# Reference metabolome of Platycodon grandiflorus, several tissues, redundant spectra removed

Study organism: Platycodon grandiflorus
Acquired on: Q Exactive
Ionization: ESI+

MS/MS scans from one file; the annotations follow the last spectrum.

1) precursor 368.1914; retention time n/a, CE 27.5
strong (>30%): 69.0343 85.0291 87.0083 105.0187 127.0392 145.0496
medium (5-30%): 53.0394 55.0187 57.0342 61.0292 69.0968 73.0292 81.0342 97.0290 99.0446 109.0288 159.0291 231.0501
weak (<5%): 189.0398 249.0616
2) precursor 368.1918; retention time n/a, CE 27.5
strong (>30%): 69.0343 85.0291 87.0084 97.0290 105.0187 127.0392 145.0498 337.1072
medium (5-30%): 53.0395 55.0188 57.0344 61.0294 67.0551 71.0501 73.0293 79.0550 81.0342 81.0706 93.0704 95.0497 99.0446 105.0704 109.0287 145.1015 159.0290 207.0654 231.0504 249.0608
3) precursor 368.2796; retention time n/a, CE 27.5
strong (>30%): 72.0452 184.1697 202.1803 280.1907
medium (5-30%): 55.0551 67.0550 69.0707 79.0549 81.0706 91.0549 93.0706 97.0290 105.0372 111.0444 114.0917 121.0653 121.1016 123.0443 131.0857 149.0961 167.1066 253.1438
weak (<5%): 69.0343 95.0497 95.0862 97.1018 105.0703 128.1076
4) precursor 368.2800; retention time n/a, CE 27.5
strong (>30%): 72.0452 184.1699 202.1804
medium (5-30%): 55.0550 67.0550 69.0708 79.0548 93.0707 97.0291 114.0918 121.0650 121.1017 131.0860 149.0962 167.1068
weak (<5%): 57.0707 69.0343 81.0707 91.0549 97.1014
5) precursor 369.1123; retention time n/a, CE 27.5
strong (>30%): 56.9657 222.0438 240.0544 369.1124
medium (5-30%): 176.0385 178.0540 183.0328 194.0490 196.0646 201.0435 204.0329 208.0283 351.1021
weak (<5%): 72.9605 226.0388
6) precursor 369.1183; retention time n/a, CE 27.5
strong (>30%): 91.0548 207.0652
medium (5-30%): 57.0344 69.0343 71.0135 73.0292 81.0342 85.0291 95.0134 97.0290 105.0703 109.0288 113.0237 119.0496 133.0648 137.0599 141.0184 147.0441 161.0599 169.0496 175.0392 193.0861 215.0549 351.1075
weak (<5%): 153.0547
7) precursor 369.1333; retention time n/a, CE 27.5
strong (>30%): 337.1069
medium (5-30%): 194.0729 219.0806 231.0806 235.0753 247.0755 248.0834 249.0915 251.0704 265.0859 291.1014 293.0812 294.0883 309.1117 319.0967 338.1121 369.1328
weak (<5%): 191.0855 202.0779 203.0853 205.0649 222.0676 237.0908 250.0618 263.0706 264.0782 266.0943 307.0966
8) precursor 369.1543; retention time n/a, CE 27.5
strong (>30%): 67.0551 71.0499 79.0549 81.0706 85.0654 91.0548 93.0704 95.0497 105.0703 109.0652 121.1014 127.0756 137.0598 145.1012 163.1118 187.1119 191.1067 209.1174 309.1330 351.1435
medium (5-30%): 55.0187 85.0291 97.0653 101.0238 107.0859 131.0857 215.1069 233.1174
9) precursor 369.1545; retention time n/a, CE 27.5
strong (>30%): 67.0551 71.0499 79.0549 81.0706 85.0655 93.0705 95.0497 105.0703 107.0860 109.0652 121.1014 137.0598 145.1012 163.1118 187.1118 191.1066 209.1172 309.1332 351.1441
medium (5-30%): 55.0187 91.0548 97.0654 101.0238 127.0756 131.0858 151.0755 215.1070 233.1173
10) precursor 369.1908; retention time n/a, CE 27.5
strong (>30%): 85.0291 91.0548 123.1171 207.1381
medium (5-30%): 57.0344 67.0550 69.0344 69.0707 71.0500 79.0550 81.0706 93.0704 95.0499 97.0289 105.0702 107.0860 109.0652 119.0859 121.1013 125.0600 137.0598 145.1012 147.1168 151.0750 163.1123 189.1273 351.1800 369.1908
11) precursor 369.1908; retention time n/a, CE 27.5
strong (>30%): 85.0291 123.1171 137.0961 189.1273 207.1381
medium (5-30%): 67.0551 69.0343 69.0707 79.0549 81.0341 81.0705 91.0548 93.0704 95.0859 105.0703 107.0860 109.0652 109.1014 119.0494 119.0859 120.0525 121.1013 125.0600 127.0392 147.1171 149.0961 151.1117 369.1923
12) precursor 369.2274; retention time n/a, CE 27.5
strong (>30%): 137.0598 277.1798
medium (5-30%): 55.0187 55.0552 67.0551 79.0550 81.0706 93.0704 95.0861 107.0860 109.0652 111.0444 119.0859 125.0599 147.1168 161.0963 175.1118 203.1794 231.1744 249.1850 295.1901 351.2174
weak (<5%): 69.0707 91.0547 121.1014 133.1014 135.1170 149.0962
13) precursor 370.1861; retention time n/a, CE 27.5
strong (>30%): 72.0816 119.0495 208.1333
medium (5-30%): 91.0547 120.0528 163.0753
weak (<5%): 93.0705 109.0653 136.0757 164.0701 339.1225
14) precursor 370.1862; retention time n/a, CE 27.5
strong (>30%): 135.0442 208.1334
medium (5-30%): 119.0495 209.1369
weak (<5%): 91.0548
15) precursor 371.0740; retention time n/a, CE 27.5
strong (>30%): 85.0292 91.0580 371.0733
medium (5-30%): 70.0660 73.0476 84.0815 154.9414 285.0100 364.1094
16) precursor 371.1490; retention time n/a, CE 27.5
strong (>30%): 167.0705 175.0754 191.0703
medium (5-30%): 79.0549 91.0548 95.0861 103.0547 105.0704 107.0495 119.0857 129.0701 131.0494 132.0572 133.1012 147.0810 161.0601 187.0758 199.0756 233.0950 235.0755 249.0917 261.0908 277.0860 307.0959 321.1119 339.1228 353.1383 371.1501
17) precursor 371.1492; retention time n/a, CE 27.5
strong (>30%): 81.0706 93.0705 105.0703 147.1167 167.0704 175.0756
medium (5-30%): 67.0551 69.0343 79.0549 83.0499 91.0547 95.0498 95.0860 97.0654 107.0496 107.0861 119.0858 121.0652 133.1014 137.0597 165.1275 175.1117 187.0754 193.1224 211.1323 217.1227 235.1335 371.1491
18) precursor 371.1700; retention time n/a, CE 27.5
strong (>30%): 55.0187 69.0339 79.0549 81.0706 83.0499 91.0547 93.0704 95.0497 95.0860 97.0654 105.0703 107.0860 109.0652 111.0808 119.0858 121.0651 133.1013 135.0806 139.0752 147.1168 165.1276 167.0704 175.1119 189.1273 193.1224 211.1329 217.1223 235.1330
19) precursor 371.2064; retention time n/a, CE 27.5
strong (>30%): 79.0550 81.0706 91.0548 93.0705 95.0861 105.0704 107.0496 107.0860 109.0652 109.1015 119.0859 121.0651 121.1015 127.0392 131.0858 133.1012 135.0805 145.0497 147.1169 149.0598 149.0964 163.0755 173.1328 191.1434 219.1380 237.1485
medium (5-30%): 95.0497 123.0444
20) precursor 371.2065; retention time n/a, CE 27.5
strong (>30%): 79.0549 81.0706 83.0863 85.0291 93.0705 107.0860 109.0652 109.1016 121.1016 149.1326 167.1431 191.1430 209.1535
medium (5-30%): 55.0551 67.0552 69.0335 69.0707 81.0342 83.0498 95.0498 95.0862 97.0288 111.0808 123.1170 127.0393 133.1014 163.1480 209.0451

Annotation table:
1 (368.1914): Likely formula C15H26O9 ([M+NH4]+, ion C15H30NO9+). Confidence 0.99.
Chance of each structure for C15H26O9 [M+NH4]+: CCCCCCOC1OC(COC(=O)CC(=O)O)C(O)C(O)C1O (in silico) (18%); not listed (82%)
Fragment ions: m/z 53.0394 C4H5+; m/z 55.0187 C3H3O+; m/z 57.0342 C3H5O+; m/z 61.0292 C2H5O2+; m/z 69.0343 C4H5O+; m/z 73.0292 C3H5O2+; m/z 81.0342 C5H5O+; m/z 85.0291 C4H5O2+; m/z 87.0083 C3H3O3+; m/z 97.0290 C5H5O2+; m/z 99.0446 C5H7O2+; m/z 105.0187 C3H5O4+; m/z 109.0288 C6H5O2+; m/z 127.0392 C6H7O3+; m/z 145.0496 C6H9O4+; m/z 159.0291 C6H7O5+; m/z 189.0398 C7H9O6+
2 (368.1918): Likely formula C15H26O9 ([M+NH4]+, ion C15H30NO9+).
Chance of each structure for C15H26O9 [M+NH4]+: CCCCCCOC1OC(COC(=O)CC(=O)O)C(O)C(O)C1O (in silico) (18%); not listed (82%)
Fragment ions: m/z 53.0395 C4H5+; m/z 55.0188 C3H3O+; m/z 57.0344 C3H5O+; m/z 61.0294 C2H5O2+; m/z 67.0551 C5H7+; m/z 69.0343 C4H5O+; m/z 71.0501 C4H7O+; m/z 73.0293 C3H5O2+; m/z 79.0550 C6H7+; m/z 81.0342 C5H5O+; m/z 81.0706 C6H9+; m/z 85.0291 C4H5O2+; m/z 87.0084 C3H3O3+; m/z 93.0704 C7H9+; m/z 95.0497 C6H7O+; m/z 97.0290 C5H5O2+; m/z 99.0446 C5H7O2+; m/z 105.0187 C3H5O4+; m/z 105.0704 C8H9+; m/z 109.0287 C6H5O2+; m/z 127.0392 C6H7O3+; m/z 145.0498 C6H9O4+; m/z 145.1015 C11H13+; m/z 159.0290 C6H7O5+
3 (368.2796): Composition C21H38NO4+; not identified further.
Fragment ions: m/z 55.0551 C4H7+; m/z 67.0550 C5H7+; m/z 69.0343 C4H5O+; m/z 69.0707 C5H9+; m/z 72.0452 C3H6NO+; m/z 79.0549 C6H7+; m/z 81.0706 C6H9+; m/z 91.0549 C7H7+; m/z 93.0706 C7H9+; m/z 95.0497 C6H7O+; m/z 95.0862 C7H11+; m/z 97.0290 C5H5O2+; m/z 97.1018 C7H13+; m/z 105.0703 C8H9+; m/z 111.0444 C6H7O2+; m/z 114.0917 C6H12NO+; m/z 121.0653 C8H9O+; m/z 121.1016 C9H13+; m/z 123.0443 C7H7O2+; m/z 128.1076 C7H14NO+; m/z 131.0857 C10H11+; m/z 149.0961 C10H13O+; m/z 167.1066 C10H15O2+; m/z 184.1697 C11H22NO+; m/z 202.1803 C11H24NO2+; m/z 253.1438 C14H21O4+; m/z 280.1907 C16H26NO3+ (C5H12O lost)
4 (368.2800): Composition C21H38NO4+; not identified further.
Fragment ions: m/z 55.0550 C4H7+; m/z 57.0707 C4H9+; m/z 67.0550 C5H7+; m/z 69.0343 C4H5O+; m/z 69.0708 C5H9+; m/z 72.0452 C3H6NO+; m/z 79.0548 C6H7+; m/z 81.0707 C6H9+; m/z 91.0549 C7H7+; m/z 93.0707 C7H9+; m/z 97.0291 C5H5O2+; m/z 97.1014 C7H13+; m/z 114.0918 C6H12NO+; m/z 121.0650 C8H9O+; m/z 121.1017 C9H13+; m/z 131.0860 C10H11+; m/z 149.0962 C10H13O+; m/z 167.1068 C10H15O2+; m/z 184.1699 C11H22NO+; m/z 202.1804 C11H24NO2+
5 (369.1123): No annotation.
6 (369.1183): Composition C17H21O9+; not identified further.
Fragment ions: m/z 57.0344 C3H5O+; m/z 69.0343 C4H5O+; m/z 71.0135 C3H3O2+; m/z 73.0292 C3H5O2+; m/z 81.0342 C5H5O+; m/z 85.0291 C4H5O2+; m/z 91.0548 C7H7+; m/z 95.0134 C5H3O2+; m/z 97.0290 C5H5O2+; m/z 105.0703 C8H9+; m/z 109.0288 C6H5O2+; m/z 113.0237 C5H5O3+; m/z 119.0496 C8H7O+; m/z 133.0648 C9H9O+; m/z 137.0599 C8H9O2+; m/z 141.0184 C6H5O4+; m/z 147.0441 C9H7O2+; m/z 153.0547 C8H9O3+; m/z 161.0599 C10H9O2+; m/z 169.0496 C8H9O4+; m/z 175.0392 C10H7O3+; m/z 193.0861 C11H13O3+; m/z 207.0652 C11H11O4+; m/z 215.0549 C9H11O6+; m/z 351.1075 C17H19O8+ (H2O lost)
7 (369.1333): Composition C21H21O6+; not identified further.
Fragment ions: m/z 191.0855 C15H11+; m/z 203.0853 C16H11+; m/z 205.0649 C15H9O+; m/z 219.0806 C16H11O+; m/z 231.0806 C17H11O+; m/z 235.0753 C16H11O2+; m/z 237.0908 C16H13O2+; m/z 247.0755 C17H11O2+; m/z 249.0915 C17H13O2+; m/z 251.0704 C16H11O3+; m/z 263.0706 C17H11O3+; m/z 265.0859 C17H13O3+; m/z 291.1014 C19H15O3+ (C2H6O3 lost); m/z 293.0812 C18H13O4+ (C3H8O2 lost); m/z 307.0966 C19H15O4+ (C2H6O2 lost); m/z 319.0967 C20H15O4+ (CH6O2 lost); m/z 337.1069 C20H17O5+ (CH4O lost); m/z 369.1328 precursor
8 (369.1543): Composition C18H25O8+; not identified further. Confidence 0.99.
Fragment ions: m/z 55.0187 C3H3O+; m/z 67.0551 C5H7+; m/z 71.0499 C4H7O+; m/z 79.0549 C6H7+; m/z 81.0706 C6H9+; m/z 85.0291 C4H5O2+; m/z 85.0654 C5H9O+; m/z 91.0548 C7H7+; m/z 93.0704 C7H9+; m/z 95.0497 C6H7O+; m/z 97.0653 C6H9O+; m/z 101.0238 C4H5O3+; m/z 105.0703 C8H9+; m/z 107.0859 C8H11+; m/z 109.0652 C7H9O+; m/z 121.1014 C9H13+; m/z 127.0756 C7H11O2+; m/z 131.0857 C10H11+; m/z 137.0598 C8H9O2+; m/z 145.1012 C11H13+; m/z 163.1118 C11H15O+; m/z 187.1119 C13H15O+; m/z 191.1067 C12H15O2+; m/z 209.1174 C12H17O3+; m/z 215.1069 C14H15O2+; m/z 233.1174 C14H17O3+
9 (369.1545): Composition C18H25O8+; not identified further.
Fragment ions: m/z 55.0187 C3H3O+; m/z 67.0551 C5H7+; m/z 71.0499 C4H7O+; m/z 79.0549 C6H7+; m/z 81.0706 C6H9+; m/z 85.0655 C5H9O+; m/z 91.0548 C7H7+; m/z 93.0705 C7H9+; m/z 95.0497 C6H7O+; m/z 97.0654 C6H9O+; m/z 101.0238 C4H5O3+; m/z 105.0703 C8H9+; m/z 107.0860 C8H11+; m/z 109.0652 C7H9O+; m/z 121.1014 C9H13+; m/z 127.0756 C7H11O2+; m/z 131.0858 C10H11+; m/z 137.0598 C8H9O2+; m/z 145.1012 C11H13+; m/z 151.0755 C9H11O2+; m/z 163.1118 C11H15O+; m/z 187.1118 C13H15O+; m/z 191.1066 C12H15O2+; m/z 209.1172 C12H17O3+; m/z 215.1070 C14H15O2+; m/z 233.1173 C14H17O3+; m/z 309.1332 C16H21O6+ (C2H4O2 lost); m/z 351.1441 C18H23O7+ (H2O lost)
10 (369.1908): Composition C19H29O7+; not identified further.
Fragment ions: m/z 57.0344 C3H5O+; m/z 67.0550 C5H7+; m/z 69.0344 C4H5O+; m/z 69.0707 C5H9+; m/z 71.0500 C4H7O+; m/z 79.0550 C6H7+; m/z 81.0706 C6H9+; m/z 85.0291 C4H5O2+; m/z 91.0548 C7H7+; m/z 93.0704 C7H9+; m/z 95.0499 C6H7O+; m/z 97.0289 C5H5O2+; m/z 105.0702 C8H9+; m/z 107.0860 C8H11+; m/z 109.0652 C7H9O+; m/z 119.0859 C9H11+; m/z 121.1013 C9H13+; m/z 123.1171 C9H15+; m/z 125.0600 C7H9O2+; m/z 137.0598 C8H9O2+; m/z 145.1012 C11H13+; m/z 147.1168 C11H15+; m/z 151.0750 C9H11O2+; m/z 163.1123 C11H15O+; m/z 189.1273 C13H17O+; m/z 207.1381 C13H19O2+; m/z 351.1800 C19H27O6+ (H2O lost); m/z 369.1908 precursor
11 (369.1908): Composition C19H29O7+; not identified further. Confidence 1.00.
Fragment ions: m/z 67.0551 C5H7+; m/z 69.0343 C4H5O+; m/z 69.0707 C5H9+; m/z 79.0549 C6H7+; m/z 81.0341 C5H5O+; m/z 81.0705 C6H9+; m/z 85.0291 C4H5O2+; m/z 91.0548 C7H7+; m/z 93.0704 C7H9+; m/z 95.0859 C7H11+; m/z 105.0703 C8H9+; m/z 107.0860 C8H11+; m/z 109.0652 C7H9O+; m/z 109.1014 C8H13+; m/z 119.0494 C8H7O+; m/z 119.0859 C9H11+; m/z 121.1013 C9H13+; m/z 123.1171 C9H15+; m/z 125.0600 C7H9O2+; m/z 127.0392 C6H7O3+; m/z 137.0961 C9H13O+; m/z 147.1171 C11H15+; m/z 149.0961 C10H13O+; m/z 151.1117 C10H15O+; m/z 189.1273 C13H17O+; m/z 207.1381 C13H19O2+; m/z 369.1923 precursor
12 (369.2274): Composition C20H33O6+; not identified further.
Fragment ions: m/z 55.0187 C3H3O+; m/z 55.0552 C4H7+; m/z 67.0551 C5H7+; m/z 69.0707 C5H9+; m/z 79.0550 C6H7+; m/z 81.0706 C6H9+; m/z 91.0547 C7H7+; m/z 93.0704 C7H9+; m/z 95.0861 C7H11+; m/z 107.0860 C8H11+; m/z 109.0652 C7H9O+; m/z 111.0444 C6H7O2+; m/z 119.0859 C9H11+; m/z 121.1014 C9H13+; m/z 125.0599 C7H9O2+; m/z 133.1014 C10H13+; m/z 135.1170 C10H15+; m/z 137.0598 C8H9O2+; m/z 147.1168 C11H15+; m/z 149.0962 C10H13O+; m/z 161.0963 C11H13O+; m/z 175.1118 C12H15O+; m/z 203.1794 C15H23+; m/z 231.1744 C16H23O+; m/z 249.1850 C16H25O2+; m/z 277.1798 C17H25O3+ (C3H8O3 lost); m/z 295.1901 C17H27O4+ (C3H6O2 lost); m/z 351.2174 C20H31O5+ (H2O lost)
13 (370.1861): Likely formula C18H27NO7 ([M+H]+, ion C18H28NO7+).
Fragment ions: m/z 72.0816 C4H10N+; m/z 91.0547 C7H7+; m/z 93.0705 C7H9+; m/z 109.0653 C7H9O+; m/z 119.0495 C8H7O+; m/z 136.0757 C8H10NO+; m/z 163.0753 C10H11O2+; m/z 164.0701 C9H10NO2+; m/z 208.1333 C12H18NO2+
14 (370.1862): Likely formula C18H27NO7 ([M+H]+, ion C18H28NO7+).
Chance of each structure for C18H27NO7 [M+H]+: CCN(CC)C(=O)c1cccc(COC2OC(CO)C(O)C(O)C2O)c1 (in silico) (11%); not listed (89%)
Fragment ions: m/z 91.0548 C7H7+; m/z 119.0495 C8H7O+; m/z 135.0442 C8H7O2+; m/z 208.1334 C12H18NO2+
15 (371.0740): Unassigned.
16 (371.1490): Tentative composition C21H23O6+.
Fragment ions: m/z 79.0549 C6H7+; m/z 91.0548 C7H7+; m/z 95.0861 C7H11+; m/z 103.0547 C8H7+; m/z 105.0704 C8H9+; m/z 107.0495 C7H7O+; m/z 119.0857 C9H11+; m/z 129.0701 C10H9+; m/z 131.0494 C9H7O+; m/z 133.1012 C10H13+; m/z 147.0810 C10H11O+; m/z 161.0601 C10H9O2+; m/z 167.0705 C9H11O3+; m/z 175.0754 C11H11O2+; m/z 187.0758 C12H11O2+; m/z 191.0703 C11H11O3+; m/z 199.0756 C13H11O2+; m/z 235.0755 C16H11O2+; m/z 249.0917 C17H13O2+; m/z 261.0908 C18H13O2+; m/z 277.0860 C18H13O3+ (C3H10O3 lost); m/z 321.1119 C20H17O4+ (CH6O2 lost); m/z 339.1228 C20H19O5+ (CH4O lost); m/z 353.1383 C21H21O5+ (H2O lost); m/z 371.1501 precursor
17 (371.1492): Tentative composition C21H23O6+.
Fragment ions: m/z 67.0551 C5H7+; m/z 69.0343 C4H5O+; m/z 79.0549 C6H7+; m/z 81.0706 C6H9+; m/z 83.0499 C5H7O+; m/z 91.0547 C7H7+; m/z 93.0705 C7H9+; m/z 95.0498 C6H7O+; m/z 95.0860 C7H11+; m/z 97.0654 C6H9O+; m/z 105.0703 C8H9+; m/z 107.0496 C7H7O+; m/z 107.0861 C8H11+; m/z 119.0858 C9H11+; m/z 121.0652 C8H9O+; m/z 133.1014 C10H13+; m/z 137.0597 C8H9O2+; m/z 147.1167 C11H15+; m/z 165.1275 C11H17O+; m/z 167.0704 C9H11O3+; m/z 175.0756 C11H11O2+; m/z 175.1117 C12H15O+; m/z 187.0754 C12H11O2+; m/z 193.1224 C12H17O2+; m/z 217.1227 C14H17O2+; m/z 235.1335 C14H19O3+; m/z 371.1491 precursor
18 (371.1700): Likely formula C18H26O8 ([M+H]+, ion C18H27O8+).
Chance of each structure for C18H26O8 [M+H]+: CC1C(OC(=O)CCC(=O)O)OC2OC3(C)CCC4CCCC1C42OO3 (41%); CC1CCC2C(C)C(OC(=O)CCC(=O)O)OC3OC4CCC1C32OO4 (9%); CC1CCC2C(C)C(OC(=O)CC(=O)O)OC3OC4(C)CCC1C32OO4 (5%); not listed (45%)
Fragment ions: m/z 55.0187 C3H3O+; m/z 69.0339 C4H5O+; m/z 79.0549 C6H7+; m/z 81.0706 C6H9+; m/z 83.0499 C5H7O+; m/z 91.0547 C7H7+; m/z 93.0704 C7H9+; m/z 95.0497 C6H7O+; m/z 95.0860 C7H11+; m/z 97.0654 C6H9O+; m/z 105.0703 C8H9+; m/z 107.0860 C8H11+; m/z 109.0652 C7H9O+; m/z 111.0808 C7H11O+; m/z 119.0858 C9H11+; m/z 121.0651 C8H9O+; m/z 133.1013 C10H13+; m/z 135.0806 C9H11O+; m/z 139.0752 C8H11O2+; m/z 147.1168 C11H15+; m/z 165.1276 C11H17O+; m/z 167.0704 C9H11O3+; m/z 175.1119 C12H15O+; m/z 189.1273 C13H17O+; m/z 193.1224 C12H17O2+; m/z 211.1329 C12H19O3+; m/z 217.1223 C14H17O2+; m/z 235.1330 C14H19O3+
19 (371.2064): Composition C19H31O7+; not identified further. Confidence 0.99.
Fragment ions: m/z 79.0550 C6H7+; m/z 81.0706 C6H9+; m/z 91.0548 C7H7+; m/z 93.0705 C7H9+; m/z 95.0497 C6H7O+; m/z 95.0861 C7H11+; m/z 105.0704 C8H9+; m/z 107.0496 C7H7O+; m/z 107.0860 C8H11+; m/z 109.0652 C7H9O+; m/z 109.1015 C8H13+; m/z 119.0859 C9H11+; m/z 121.0651 C8H9O+; m/z 121.1015 C9H13+; m/z 123.0444 C7H7O2+; m/z 127.0392 C6H7O3+; m/z 131.0858 C10H11+; m/z 133.1012 C10H13+; m/z 135.0805 C9H11O+; m/z 145.0497 C6H9O4+; m/z 147.1169 C11H15+; m/z 149.0598 C9H9O2+; m/z 149.0964 C10H13O+; m/z 163.0755 C10H11O2+; m/z 173.1328 C13H17+; m/z 191.1434 C13H19O+; m/z 219.1380 C14H19O2+; m/z 237.1485 C14H21O3+
20 (371.2065): Composition C19H31O7+; not identified further.
Fragment ions: m/z 55.0551 C4H7+; m/z 67.0552 C5H7+; m/z 69.0335 C4H5O+; m/z 69.0707 C5H9+; m/z 79.0549 C6H7+; m/z 81.0342 C5H5O+; m/z 81.0706 C6H9+; m/z 83.0498 C5H7O+; m/z 83.0863 C6H11+; m/z 85.0291 C4H5O2+; m/z 93.0705 C7H9+; m/z 95.0498 C6H7O+; m/z 95.0862 C7H11+; m/z 97.0288 C5H5O2+; m/z 107.0860 C8H11+; m/z 109.0652 C7H9O+; m/z 109.1016 C8H13+; m/z 111.0808 C7H11O+; m/z 121.1016 C9H13+; m/z 123.1170 C9H15+; m/z 127.0393 C6H7O3+; m/z 133.1014 C10H13+; m/z 149.1326 C11H17+; m/z 163.1480 C12H19+; m/z 167.1431 C11H19O+; m/z 191.1430 C13H19O+; m/z 209.1535 C13H21O2+
